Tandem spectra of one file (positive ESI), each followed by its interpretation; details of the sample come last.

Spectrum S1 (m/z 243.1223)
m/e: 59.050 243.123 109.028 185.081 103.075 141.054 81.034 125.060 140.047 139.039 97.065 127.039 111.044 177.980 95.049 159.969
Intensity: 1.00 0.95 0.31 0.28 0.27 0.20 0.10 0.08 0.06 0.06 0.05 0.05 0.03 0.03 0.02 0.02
ion: [C3H7O+] [C12H19O5+ (precursor)] [C6H5O2+] [C9H13O4+ loss of C3H6O] [C5H11O2+] [C7H9O3+] [C5H5O+] [C7H9O2+] - [C7H7O3+] [C6H9O+] [C6H7O3+] - - - -
-> The ion is C12H19O5+. Estimated probability 0.99. RT = 5.7 min

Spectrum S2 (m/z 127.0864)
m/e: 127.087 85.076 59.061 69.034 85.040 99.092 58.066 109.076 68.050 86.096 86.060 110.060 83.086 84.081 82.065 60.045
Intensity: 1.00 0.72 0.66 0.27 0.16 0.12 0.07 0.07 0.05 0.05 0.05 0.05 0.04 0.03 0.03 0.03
ion: [C6H11N2O+ (precursor)] [C4H9N2+ loss of C2H2O] [C2H7N2+ loss of C4H4O] [C4H5O+ loss of C2H6N2] [C3H5N2O+ loss of C3H6] [C5H11N2+ loss of CO] [C3H8N+ loss of C3H3NO] [C6H9N2+ loss of H2O] [C4H6N+ loss of C2H5NO] - [C4H8NO+ loss of C2H3N] [C6H8NO+ loss of NH3] - [C5H10N+ loss of HNCO] [C5H8N+ loss of CH3NO] [C2H6NO+ loss of C4H5N]
-> The ion is C6H11N2O+. Estimated probability 1.00. RT = 9.5 min

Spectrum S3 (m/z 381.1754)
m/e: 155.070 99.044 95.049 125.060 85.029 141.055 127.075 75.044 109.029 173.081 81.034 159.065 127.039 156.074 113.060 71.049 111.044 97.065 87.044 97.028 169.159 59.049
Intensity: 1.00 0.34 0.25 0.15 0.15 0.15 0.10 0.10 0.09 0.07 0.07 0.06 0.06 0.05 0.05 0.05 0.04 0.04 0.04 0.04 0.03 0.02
ion: [C8H11O3+] [C5H7O2+] [C6H7O+] [C7H9O2+] [C4H5O2+] [C7H9O3+] [C7H11O2+] [C3H7O2+] [C6H5O2+] [C8H13O4+] [C5H5O+] [C7H11O4+] [C6H7O3+] - [C6H9O2+] [C4H7O+] [C6H7O2+] - - - - -
-> The ion is C16H29O10+. Estimated probability 0.98. RT = 5.2 min.
Structure candidates for C16H30O11 [M+H-H2O]+, most likely first: COCC1OC(OC2C(COC)OC(O)C(OC)C2O)C(OC)C(O)C1O (0.30); COCC1OC(OC2C(COC)OC(O)C(O)C2OC)C(O)C(OC)C1O (0.12); something else (0.58)

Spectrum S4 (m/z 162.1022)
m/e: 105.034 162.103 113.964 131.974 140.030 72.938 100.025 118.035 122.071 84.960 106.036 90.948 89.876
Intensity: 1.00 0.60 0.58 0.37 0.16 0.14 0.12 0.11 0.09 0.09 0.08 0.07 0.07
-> Not annotated. RT = 7.3 min

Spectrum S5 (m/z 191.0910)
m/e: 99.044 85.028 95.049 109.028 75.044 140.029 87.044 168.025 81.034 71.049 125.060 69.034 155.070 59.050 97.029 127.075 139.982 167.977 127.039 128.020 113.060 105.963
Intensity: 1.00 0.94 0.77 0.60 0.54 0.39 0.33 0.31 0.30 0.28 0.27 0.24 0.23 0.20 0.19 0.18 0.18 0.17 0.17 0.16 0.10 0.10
ion: [C5H7O2+ loss of C3H8O3] [C4H5O2+] [C6H7O+ loss of C2H8O4] [C6H5O2+ loss of C2H10O3] [C3H7O2+] - [C4H7O2+] - [C5H5O+] [C4H7O+] [C7H9O2+ loss of CH6O3] [C4H5O+] [C8H11O3+ loss of 2 H2O] [C3H7O+] [C5H5O2+ loss of C3H10O3] [C7H11O2+ loss of CH2O2 + H2O] - - [C6H7O3+ loss of C2H8O2] - [C6H9O2+ loss of C2H6O3] -
-> The ion is C8H15O5+. Estimated probability 0.93. RT = 5.7 min.
Structure candidates, most likely first: COCC1OC(O)C(OC)C(O)C1O as [M+H-H2O]+ (0.06); 2,4-dimethoxy-6,8-dioxabicyclo[3.2.1]octan-3-ol, COC1C2COC(O2)C(OC)C1O as [M+H]+ (0.03); 3,6-di-O-methyl-glucose, COCC1OC(O)C(O)C(OC)C1O as [M+H-H2O]+ (0.03); something else (0.88)

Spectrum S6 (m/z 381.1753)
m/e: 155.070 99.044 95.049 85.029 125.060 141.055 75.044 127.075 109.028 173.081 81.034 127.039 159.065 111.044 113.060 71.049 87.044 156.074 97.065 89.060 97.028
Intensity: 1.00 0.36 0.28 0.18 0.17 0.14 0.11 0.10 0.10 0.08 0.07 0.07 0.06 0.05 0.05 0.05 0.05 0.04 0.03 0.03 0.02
ion: [C8H11O3+] [C5H7O2+] [C6H7O+] [C4H5O2+] [C7H9O2+] [C7H9O3+] [C3H7O2+] [C7H11O2+] [C6H5O2+] [C8H13O4+] [C5H5O+] [C6H7O3+] [C7H11O4+] [C6H7O2+] [C6H9O2+] [C4H7O+] [C4H7O2+] - - - -
-> The ion is C16H29O10+. Estimated probability 0.98. RT = 5.7 min.
Structure candidates for C16H30O11 [M+H-H2O]+, most likely first: COCC1OC(OC2C(COC)OC(O)C(OC)C2O)C(OC)C(O)C1O (0.30); COCC1OC(OC2C(COC)OC(O)C(O)C2OC)C(O)C(OC)C1O (0.12); something else (0.58)

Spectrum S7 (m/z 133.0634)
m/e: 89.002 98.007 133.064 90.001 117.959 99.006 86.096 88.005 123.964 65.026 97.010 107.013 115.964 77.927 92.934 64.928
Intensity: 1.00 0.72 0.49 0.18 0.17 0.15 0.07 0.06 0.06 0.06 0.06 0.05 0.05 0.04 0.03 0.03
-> Unassigned. RT = 9.8 min

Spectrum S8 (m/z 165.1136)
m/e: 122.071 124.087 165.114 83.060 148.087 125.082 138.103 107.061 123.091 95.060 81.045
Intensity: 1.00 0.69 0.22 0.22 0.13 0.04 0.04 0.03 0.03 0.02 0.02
ion: [C6H8N3+ loss of C2H5N] [C6H10N3+ loss of C2H3N] [C8H13N4+ (precursor)] [C4H7N2+ loss of C4H6N2] [C8H10N3+ loss of NH3] [C5H9N4+ loss of C3H4] - - - - -
-> The ion is C8H13N4+. Estimated probability 1.00. RT = 9.9 min

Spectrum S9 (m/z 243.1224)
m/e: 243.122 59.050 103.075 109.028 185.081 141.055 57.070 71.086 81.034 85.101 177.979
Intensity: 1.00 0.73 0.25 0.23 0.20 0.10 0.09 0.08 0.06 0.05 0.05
ion: [C12H19O5+ (precursor)] [C3H7O+] [C5H11O2+] [C6H5O2+] [C9H13O4+ loss of C3H6O] [C7H9O3+] [C4H9+] [C5H11+] [C5H5O+] [C6H13+] -
-> The ion is C12H19O5+. Estimated probability 0.99. RT = 6.3 min

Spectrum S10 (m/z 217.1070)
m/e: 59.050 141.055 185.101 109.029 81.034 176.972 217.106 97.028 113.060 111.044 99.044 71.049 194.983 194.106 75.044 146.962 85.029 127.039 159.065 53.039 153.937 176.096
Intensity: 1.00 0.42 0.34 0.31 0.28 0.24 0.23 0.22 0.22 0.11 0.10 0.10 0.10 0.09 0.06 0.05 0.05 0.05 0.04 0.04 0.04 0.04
ion: [C3H7O+] [C7H9O3+ loss of C3H8O2] - [C6H5O2+] [C5H5O+] - [C10H17O5+ (precursor)] [C5H5O2+] [C6H9O2+] [C6H7O2+] [C5H7O2+] [C4H7O+] - - [C3H7O2+] - [C4H5O2+] [C6H7O3+ loss of C4H10O2] [C7H11O4+ loss of C3H6O] [C4H5+] - -
-> The ion is C10H17O5+. Estimated probability 0.93. RT = 5.9 min

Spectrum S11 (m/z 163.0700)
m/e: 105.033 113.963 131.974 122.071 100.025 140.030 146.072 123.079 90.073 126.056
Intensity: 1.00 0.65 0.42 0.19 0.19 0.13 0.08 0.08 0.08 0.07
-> No annotation. RT = 7.3 min

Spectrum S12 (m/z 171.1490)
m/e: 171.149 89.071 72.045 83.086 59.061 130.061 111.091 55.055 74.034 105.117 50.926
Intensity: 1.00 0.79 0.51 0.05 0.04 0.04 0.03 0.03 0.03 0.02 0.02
ion: [C9H19N2O+ (precursor)] [C3H9N2O+ loss of C6H10] [C3H6NO+ loss of C6H13N] [C6H11+ loss of C3H8N2O] [C2H7N2+] - - - - - -
-> Ion C9H19N2O+, likely [M+H]+ of C9H18N2O; structure open. Estimated probability 0.90. RT = 8.9 min.
Structure candidates for C9H18N2O [M+H]+, most likely first: 3-Cyclohexyl-1,1-dimethylurea, CN(C)C(=O)NC1CCCCC1 (0.23); something else (0.77)

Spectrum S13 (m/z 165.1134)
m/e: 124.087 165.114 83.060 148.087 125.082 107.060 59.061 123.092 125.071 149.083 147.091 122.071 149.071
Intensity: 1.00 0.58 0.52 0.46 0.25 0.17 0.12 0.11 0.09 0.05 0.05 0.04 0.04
ion: [C6H10N3+ loss of C2H3N] [C8H13N4+ (precursor)] [C4H7N2+ loss of C4H6N2] [C8H10N3+ loss of NH3] [C5H9N4+ loss of C3H4] [C6H7N2+ loss of C2H6N2] [C2H7N2+] [C7H11N2+ loss of CH2N2] - [C7H9N4+ loss of CH4] - - -
-> The ion is C8H13N4+. Estimated probability 1.00. RT = 9.4 min

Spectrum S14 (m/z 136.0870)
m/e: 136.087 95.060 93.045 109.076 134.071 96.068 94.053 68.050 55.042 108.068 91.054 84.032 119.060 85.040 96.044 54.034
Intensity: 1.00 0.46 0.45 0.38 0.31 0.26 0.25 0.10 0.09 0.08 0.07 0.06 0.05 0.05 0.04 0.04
ion: [C7H10N3+ (precursor)] [C5H7N2+ loss of C2H3N] [C5H5N2+ loss of C2H5N] [C6H9N2+ loss of HCN] - - [C5H6N2+•] [C4H6N+ loss of C3H4N2] - [C6H8N2+•] - - [C7H7N2+ loss of NH3] - - [C3H4N+ loss of C4H6N2]
-> The ion is C7H10N3+. Estimated probability 1.00. RT = 10.3 min

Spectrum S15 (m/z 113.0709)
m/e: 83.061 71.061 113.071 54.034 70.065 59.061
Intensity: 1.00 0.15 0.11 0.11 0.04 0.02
ion: [C4H7N2+ loss of CH2O] [C3H7N2+ loss of C2H2O] [C5H9N2O+ (precursor)] [C3H4N+ loss of C2H5NO] - -
-> The ion is C5H9N2O+. Estimated probability 1.00. RT = 11.3 min.
Structure candidates for C5H8N2O [M+H]+, most likely first: 2H-pyrimidin-1-ylmethanol, OCN1C=CC=NC1 (0.24); N#CCCN1COC1 (in silico) (0.03); something else (0.73)

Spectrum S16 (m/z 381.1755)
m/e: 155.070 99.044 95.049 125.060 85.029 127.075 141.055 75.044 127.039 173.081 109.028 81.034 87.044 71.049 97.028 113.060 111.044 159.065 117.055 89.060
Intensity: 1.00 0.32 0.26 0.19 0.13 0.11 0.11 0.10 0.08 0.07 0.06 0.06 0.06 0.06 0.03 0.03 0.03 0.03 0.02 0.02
ion: [C8H11O3+] [C5H7O2+] [C6H7O+] [C7H9O2+] [C4H5O2+] [C7H11O2+] [C7H9O3+] [C3H7O2+] [C6H7O3+] [C8H13O4+] [C6H5O2+] [C5H5O+] [C4H7O2+] [C4H7O+] - - - - - -
-> The ion is C16H29O10+. Estimated probability 0.98. RT = 6.2 min.
Structure candidates for C16H30O11 [M+H-H2O]+, most likely first: COCC1OC(OC2C(COC)OC(O)C(OC)C2O)C(OC)C(O)C1O (0.30); COCC1OC(OC2C(COC)OC(O)C(O)C2OC)C(O)C(OC)C1O (0.12); something else (0.58)

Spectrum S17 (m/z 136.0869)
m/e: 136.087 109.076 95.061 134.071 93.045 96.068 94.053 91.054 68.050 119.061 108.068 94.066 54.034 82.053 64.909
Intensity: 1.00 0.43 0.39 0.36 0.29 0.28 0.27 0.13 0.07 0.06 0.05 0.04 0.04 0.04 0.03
ion: [C7H10N3+ (precursor)] [C6H9N2+ loss of HCN] [C5H7N2+ loss of C2H3N] - [C5H5N2+ loss of C2H5N] - [C5H6N2+•] - [C4H6N+ loss of C3H4N2] [C7H7N2+ loss of NH3] [C6H8N2+•] [C6H8N+ loss of CH2N2] [C3H4N+ loss of C4H6N2] - -
-> The ion is C7H10N3+. Estimated probability 1.00. RT = 10.9 min

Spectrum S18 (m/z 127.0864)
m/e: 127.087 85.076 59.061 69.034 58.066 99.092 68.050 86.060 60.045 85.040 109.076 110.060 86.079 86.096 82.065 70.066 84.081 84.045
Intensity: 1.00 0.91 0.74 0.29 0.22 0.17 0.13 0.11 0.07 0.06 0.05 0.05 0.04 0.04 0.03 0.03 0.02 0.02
ion: [C6H11N2O+ (precursor)] [C4H9N2+ loss of C2H2O] [C2H7N2+ loss of C4H4O] [C4H5O+ loss of C2H6N2] [C3H8N+ loss of C3H3NO] [C5H11N2+ loss of CO] [C4H6N+ loss of C2H5NO] [C4H8NO+ loss of C2H3N] [C2H6NO+ loss of C4H5N] [C3H5N2O+ loss of C3H6] [C6H9N2+ loss of H2O] [C6H8NO+ loss of NH3] - - - - - -
-> The ion is C6H11N2O+. Estimated probability 1.00. RT = 11.7 min

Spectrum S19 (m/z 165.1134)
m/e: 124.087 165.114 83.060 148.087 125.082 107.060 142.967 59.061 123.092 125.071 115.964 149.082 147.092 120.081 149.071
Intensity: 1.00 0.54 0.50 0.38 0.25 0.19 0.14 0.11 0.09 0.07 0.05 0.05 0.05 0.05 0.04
ion: [C6H10N3+ loss of C2H3N] [C8H13N4+ (precursor)] [C4H7N2+ loss of C4H6N2] [C8H10N3+ loss of NH3] [C5H9N4+ loss of C3H4] [C6H7N2+ loss of C2H6N2] - [C2H7N2+] [C7H11N2+ loss of CH2N2] - - [C7H9N4+ loss of CH4] - - -
-> The ion is C8H13N4+. Estimated probability 1.00. RT = 8.9 min

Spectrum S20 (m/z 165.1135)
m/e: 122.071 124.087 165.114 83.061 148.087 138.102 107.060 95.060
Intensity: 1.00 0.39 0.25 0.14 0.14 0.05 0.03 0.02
ion: [C6H8N3+ loss of C2H5N] [C6H10N3+ loss of C2H3N] [C8H13N4+ (precursor)] [C4H7N2+ loss of C4H6N2] [C8H10N3+ loss of NH3] [C7H12N3+ loss of HCN] - -
-> The ion is C8H13N4+. Estimated probability 1.00. RT = 11.0 min

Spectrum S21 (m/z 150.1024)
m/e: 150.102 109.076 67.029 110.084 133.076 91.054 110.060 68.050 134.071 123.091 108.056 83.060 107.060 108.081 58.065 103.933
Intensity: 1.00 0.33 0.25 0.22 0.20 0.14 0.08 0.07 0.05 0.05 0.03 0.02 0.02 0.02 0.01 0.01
ion: [C8H12N3+ (precursor)] [C6H9N2+ loss of C2H3N] [C3H3N2+ loss of C5H9N] - [C8H9N2+ loss of NH3] [C7H7+ loss of CH5N3] - [C4H6N+ loss of C4H6N2] [C7H8N3+ loss of CH4] [C7H11N2+ loss of HCN] [C5H6N3+ loss of C3H6] [C4H7N2+ loss of C4H5N] [C6H7N2+ loss of C2H5N] [C7H10N+ loss of CH2N2] - -
-> The ion is C8H12N3+. Estimated probability 0.99. RT = 11.7 min

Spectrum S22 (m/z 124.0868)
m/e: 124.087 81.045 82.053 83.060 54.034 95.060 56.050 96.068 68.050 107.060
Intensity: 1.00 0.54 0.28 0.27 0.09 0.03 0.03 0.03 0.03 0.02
ion: [C6H10N3+ (precursor)] [C4H5N2+ loss of C2H5N] - [C4H7N2+ loss of C2H3N] [C3H4N+ loss of C3H6N2] [C5H7N2+ loss of CH3N] [C3H6N+ loss of C3H4N2] - [C4H6N+ loss of C2H4N2] -
-> The ion is C6H10N3+. Estimated probability 1.00. RT = 11.6 min

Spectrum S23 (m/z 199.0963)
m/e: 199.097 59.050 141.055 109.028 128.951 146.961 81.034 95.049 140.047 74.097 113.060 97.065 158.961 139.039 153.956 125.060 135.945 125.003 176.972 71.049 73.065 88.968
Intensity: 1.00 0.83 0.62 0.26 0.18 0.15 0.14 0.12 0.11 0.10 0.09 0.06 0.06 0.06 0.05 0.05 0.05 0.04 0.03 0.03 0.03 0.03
ion: [C10H15O4+ (precursor)] [C3H7O+] [C7H9O3+ loss of C3H6O] [C6H5O2+ loss of C4H10O2] - - [C5H5O+] [C6H7O+] [C7H8O3+•] - [C6H9O2+ loss of C4H6O2] [C6H9O+] - [C7H7O3+ loss of C3H8O] - [C7H9O2+ loss of C3H6O2] - - - - - -
-> The ion is C10H15O4+. Estimated probability 0.99. RT = 6.1 min

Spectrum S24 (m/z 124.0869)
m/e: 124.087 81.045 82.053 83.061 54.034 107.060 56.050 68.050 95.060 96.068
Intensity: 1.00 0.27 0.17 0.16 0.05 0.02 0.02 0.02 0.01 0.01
ion: [C6H10N3+ (precursor)] [C4H5N2+ loss of C2H5N] - [C4H7N2+ loss of C2H3N] [C3H4N+ loss of C3H6N2] [C6H7N2+ loss of NH3] [C3H6N+ loss of C3H4N2] [C4H6N+ loss of C2H4N2] [C5H7N2+ loss of CH3N] -
-> The ion is C6H10N3+. Estimated probability 1.00. RT = 11.1 min

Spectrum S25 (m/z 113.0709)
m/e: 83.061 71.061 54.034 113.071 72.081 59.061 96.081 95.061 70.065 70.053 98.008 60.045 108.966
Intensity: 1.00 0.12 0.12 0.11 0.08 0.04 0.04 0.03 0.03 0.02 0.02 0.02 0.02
ion: [C4H7N2+ loss of CH2O] [C3H7N2+ loss of C2H2O] [C3H4N+ loss of C2H5NO] [C5H9N2O+ (precursor)] - [C2H7N2+ loss of C3H2O] - - - - - - -
-> The ion is C5H9N2O+. Estimated probability 1.00. RT = 10.7 min.
Structure candidates for C5H8N2O [M+H]+, most likely first: 2H-pyrimidin-1-ylmethanol, OCN1C=CC=NC1 (0.24); N#CCCN1COC1 (in silico) (0.03); something else (0.73)

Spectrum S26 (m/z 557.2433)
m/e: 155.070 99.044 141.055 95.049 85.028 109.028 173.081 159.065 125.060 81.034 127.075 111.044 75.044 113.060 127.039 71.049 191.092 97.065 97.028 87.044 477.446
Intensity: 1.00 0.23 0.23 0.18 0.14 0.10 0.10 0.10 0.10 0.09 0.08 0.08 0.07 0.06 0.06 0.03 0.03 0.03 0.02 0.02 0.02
ion: [C8H11O3+] [C5H7O2+] [C7H9O3+] [C6H7O+] [C4H5O2+] [C6H5O2+] [C8H13O4+] [C7H11O4+] [C7H9O2+] [C5H5O+] [C7H11O2+] [C6H7O2+] [C3H7O2+] [C6H9O2+] [C6H7O3+] - - - - - -
-> The ion is C23H41O15+. Estimated probability 0.97. RT = 5.7 min

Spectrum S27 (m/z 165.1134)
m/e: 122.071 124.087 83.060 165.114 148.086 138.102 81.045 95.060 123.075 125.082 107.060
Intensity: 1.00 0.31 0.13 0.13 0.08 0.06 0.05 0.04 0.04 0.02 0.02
ion: [C6H8N3+ loss of C2H5N] [C6H10N3+ loss of C2H3N] [C4H7N2+ loss of C4H6N2] [C8H13N4+ (precursor)] [C8H10N3+ loss of NH3] [C7H12N3+ loss of HCN] [C4H5N2+ loss of C4H8N2] [C5H7N2+ loss of C3H6N2] - - -
-> The ion is C8H13N4+. Estimated probability 1.00. RT = 11.5 min

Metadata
Organism: Homo sapiens
Mass spectrometer: Q Exactive
Extract: 80% methanol
Material: saliva
Time: 10:00 h
Title: SEED - Saliva Dataset
Repository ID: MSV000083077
